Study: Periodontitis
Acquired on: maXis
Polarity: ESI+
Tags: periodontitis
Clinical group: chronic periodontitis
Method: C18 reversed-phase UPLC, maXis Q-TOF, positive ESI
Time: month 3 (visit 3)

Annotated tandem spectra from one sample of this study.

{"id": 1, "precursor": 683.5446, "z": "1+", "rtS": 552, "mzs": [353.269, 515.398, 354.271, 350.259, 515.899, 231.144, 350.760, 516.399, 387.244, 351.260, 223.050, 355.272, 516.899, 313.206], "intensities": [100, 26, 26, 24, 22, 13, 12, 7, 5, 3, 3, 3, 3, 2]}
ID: The ion is C38H76NaO8+.

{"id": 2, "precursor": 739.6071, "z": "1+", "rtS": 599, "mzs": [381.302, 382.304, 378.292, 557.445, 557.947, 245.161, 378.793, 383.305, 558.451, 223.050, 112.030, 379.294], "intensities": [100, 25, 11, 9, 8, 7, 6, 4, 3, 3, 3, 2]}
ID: The ion is C42H84NaO8+.

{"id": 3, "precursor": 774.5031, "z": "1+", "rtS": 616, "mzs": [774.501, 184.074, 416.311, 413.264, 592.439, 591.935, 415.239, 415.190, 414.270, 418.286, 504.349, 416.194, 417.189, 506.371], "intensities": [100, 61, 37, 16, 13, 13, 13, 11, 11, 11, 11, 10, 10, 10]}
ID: PC 36:8, C44H72NO8P, [M+H]+; phosphatidylcholine by its class-specific fragments.

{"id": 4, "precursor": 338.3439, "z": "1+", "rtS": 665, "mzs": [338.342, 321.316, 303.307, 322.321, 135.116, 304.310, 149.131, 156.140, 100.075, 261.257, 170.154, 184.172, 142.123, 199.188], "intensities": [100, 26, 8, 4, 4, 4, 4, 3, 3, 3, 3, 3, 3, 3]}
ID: [M+H]+ of FA 22:1 amide, C22H43NO.
Peaks: m/z 338.342 C22H44NO+ (precursor) | m/z 321.316 C22H41O+ | m/z 303.307 C22H39+ | m/z 261.257 C19H33+ | m/z 184.172 C11H22NO+ | m/z 170.154 C10H20NO+ | m/z 156.140 C9H18NO+ | m/z 149.131 C11H17+ | m/z 142.123 C8H16NO+ | m/z 135.116 C10H15+ | m/z 100.075 C5H10NO+
